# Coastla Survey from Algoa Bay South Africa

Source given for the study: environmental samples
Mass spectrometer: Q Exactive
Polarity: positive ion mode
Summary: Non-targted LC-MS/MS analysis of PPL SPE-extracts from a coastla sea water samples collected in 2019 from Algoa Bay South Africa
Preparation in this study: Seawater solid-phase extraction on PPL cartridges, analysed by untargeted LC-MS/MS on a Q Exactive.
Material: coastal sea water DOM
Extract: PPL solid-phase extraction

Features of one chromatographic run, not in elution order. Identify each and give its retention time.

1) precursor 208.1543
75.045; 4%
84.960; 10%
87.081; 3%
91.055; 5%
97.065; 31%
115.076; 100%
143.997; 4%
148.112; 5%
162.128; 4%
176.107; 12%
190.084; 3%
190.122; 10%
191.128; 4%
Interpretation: C9H22NO4+; most likely C9H18O4 as [M+NH4]+. No structure assigned. Confidence 0.94. Observed at 3.2 min.

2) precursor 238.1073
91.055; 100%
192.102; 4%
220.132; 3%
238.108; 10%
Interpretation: The ion is C12H16NO4+. Likely class: Carboxylic acids and derivatives. Confidence 1.00. Observed at 3.1 min.

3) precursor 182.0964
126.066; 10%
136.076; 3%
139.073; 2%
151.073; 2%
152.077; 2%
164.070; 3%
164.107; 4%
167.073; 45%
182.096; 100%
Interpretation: C13H12N+; most likely C13H11N as [M+H]+. No structure assigned. Confidence 0.92. Observed at 3.2 min.

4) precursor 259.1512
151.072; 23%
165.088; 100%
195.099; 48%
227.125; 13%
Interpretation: C9H19N6O3+; most likely C9H18N6O3 as [M+H]+. No structure assigned. Confidence 0.97. Observed at 3.2 min.
Ranked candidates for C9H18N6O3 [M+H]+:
- 0.45 COCNc1nc(NCOC)nc(NCOC)n1
- 0.24 COCNc1nc(N)nc(N(COC)COC)n1
- 0.31 not listed

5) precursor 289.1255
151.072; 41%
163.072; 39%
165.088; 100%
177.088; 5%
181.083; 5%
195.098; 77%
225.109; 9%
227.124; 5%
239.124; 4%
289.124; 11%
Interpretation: C11H22NaO7+; most likely C11H22O7 as [M+Na]+. No structure assigned. Another ion of the same compound would help confirm this. Confidence 0.92. Observed at 3.4 min.

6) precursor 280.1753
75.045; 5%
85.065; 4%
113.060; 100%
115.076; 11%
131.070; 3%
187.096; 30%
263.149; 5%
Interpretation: C12H26NO6+; most likely C12H22O6 as [M+NH4]+. No structure assigned. Confidence 0.98. Observed at 3.1 min.

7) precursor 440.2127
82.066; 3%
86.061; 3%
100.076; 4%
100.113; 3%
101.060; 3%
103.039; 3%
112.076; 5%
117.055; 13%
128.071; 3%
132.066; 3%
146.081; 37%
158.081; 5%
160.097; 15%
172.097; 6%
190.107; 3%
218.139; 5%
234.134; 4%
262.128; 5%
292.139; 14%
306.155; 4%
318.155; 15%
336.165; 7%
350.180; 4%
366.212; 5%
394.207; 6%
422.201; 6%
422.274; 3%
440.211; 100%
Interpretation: C18H34NO11+; most likely C18H33NO11 as [M+H]+. No structure assigned. Confidence 0.72. Observed at 3.6 min.

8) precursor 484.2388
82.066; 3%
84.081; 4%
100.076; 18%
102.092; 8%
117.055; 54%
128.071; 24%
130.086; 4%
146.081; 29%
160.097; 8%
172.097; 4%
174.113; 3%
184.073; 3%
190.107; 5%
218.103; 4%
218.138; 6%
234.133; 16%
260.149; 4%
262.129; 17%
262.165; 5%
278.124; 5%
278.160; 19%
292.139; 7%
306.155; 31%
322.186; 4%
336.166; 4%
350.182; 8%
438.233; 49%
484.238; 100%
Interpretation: C20H38NO12+; most likely C20H37NO12 as [M+H]+. No structure assigned. Confidence 0.95. Observed at 3.9 min.

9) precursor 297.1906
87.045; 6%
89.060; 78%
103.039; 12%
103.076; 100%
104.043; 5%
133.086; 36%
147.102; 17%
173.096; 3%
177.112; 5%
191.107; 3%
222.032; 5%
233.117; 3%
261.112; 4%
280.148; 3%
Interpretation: C13H29O7+; most likely C13H28O7 as [M+H]+. No structure assigned. Confidence 0.98. Observed at 3.6 min.
Ranked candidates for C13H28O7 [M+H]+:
- 0.46 hexaethylene glycol monomethyl ether, COCCOCCOCCOCCOCCOCCO
- 0.54 not listed

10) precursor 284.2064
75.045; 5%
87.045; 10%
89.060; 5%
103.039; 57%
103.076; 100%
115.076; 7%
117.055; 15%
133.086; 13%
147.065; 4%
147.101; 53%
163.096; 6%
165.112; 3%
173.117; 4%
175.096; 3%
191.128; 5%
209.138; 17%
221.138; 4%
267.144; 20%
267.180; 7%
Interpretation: C12H30NO6+; most likely C12H26O6 as [M+NH4]+. No structure assigned. Confidence 0.97. Observed at 3.3 min.

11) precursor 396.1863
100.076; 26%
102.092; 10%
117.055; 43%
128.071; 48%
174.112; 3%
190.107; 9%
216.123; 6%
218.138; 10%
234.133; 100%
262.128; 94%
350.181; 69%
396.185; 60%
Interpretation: The ion is C16H30NO10+. Confidence 0.99. Observed at 3.1 min.

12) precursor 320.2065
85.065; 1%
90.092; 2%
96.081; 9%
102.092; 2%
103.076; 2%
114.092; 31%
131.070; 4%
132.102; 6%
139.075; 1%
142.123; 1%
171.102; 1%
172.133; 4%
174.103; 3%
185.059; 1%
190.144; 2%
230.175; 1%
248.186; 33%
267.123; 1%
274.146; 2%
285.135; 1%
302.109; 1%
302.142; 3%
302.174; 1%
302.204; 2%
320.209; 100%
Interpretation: The ion is C15H30NO6+. Confidence 0.93. Observed at 3.7 min.

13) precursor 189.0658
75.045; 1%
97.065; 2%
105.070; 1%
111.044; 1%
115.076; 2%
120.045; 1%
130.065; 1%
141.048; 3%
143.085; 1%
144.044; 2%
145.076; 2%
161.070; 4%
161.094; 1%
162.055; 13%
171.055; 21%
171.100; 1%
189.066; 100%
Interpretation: The ion is C10H9N2O2+. Confidence 0.99. Observed at 3.1 min.

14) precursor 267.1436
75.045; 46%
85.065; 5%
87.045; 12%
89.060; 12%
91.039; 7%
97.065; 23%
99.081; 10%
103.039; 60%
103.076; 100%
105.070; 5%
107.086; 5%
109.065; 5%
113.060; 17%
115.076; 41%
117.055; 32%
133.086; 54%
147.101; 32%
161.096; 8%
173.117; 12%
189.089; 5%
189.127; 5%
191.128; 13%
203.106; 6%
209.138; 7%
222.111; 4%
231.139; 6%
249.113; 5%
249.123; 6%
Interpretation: C11H23O7+; most likely C11H22O7 as [M+H]+. No structure assigned. Likely class: Carboxylic acids and derivatives. Confidence 0.94. Observed at 3.4 min.

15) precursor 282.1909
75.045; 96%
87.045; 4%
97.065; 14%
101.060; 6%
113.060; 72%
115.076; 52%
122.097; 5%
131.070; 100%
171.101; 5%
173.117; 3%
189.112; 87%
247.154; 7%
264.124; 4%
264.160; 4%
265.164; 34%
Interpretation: C12H28NO6+; most likely C12H24O6 as [M+NH4]+. No structure assigned. Confidence 0.99. Observed at 3.2 min.

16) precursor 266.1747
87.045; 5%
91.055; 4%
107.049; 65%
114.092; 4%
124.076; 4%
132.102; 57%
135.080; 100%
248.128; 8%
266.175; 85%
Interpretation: The ion is C15H24NO3+. Confidence 1.00. Observed at 2.9 min.

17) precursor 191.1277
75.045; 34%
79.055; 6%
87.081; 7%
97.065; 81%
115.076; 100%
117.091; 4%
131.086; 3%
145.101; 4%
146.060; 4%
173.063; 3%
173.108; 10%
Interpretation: The ion is C9H19O4+. Confidence 1.00. Observed at 3.1 min.

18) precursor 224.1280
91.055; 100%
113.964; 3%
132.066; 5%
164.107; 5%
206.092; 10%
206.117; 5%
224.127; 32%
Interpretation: The ion is C12H18NO3+. Confidence 0.99. Observed at 3.0 min.

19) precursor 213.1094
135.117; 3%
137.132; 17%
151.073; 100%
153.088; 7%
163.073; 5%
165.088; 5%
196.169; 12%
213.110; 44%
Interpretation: The ion is C9H18NaO4+. Another ion of the same compound would help confirm this. Confidence 0.96. Observed at 3.0 min.

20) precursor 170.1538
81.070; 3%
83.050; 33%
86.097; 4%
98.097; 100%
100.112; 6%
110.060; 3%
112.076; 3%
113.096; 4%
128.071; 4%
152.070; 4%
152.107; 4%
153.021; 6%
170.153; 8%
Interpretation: C10H20NO+; most likely C10H19NO as [M+H]+. No structure assigned. Confidence 0.95. Observed at 3.0 min.
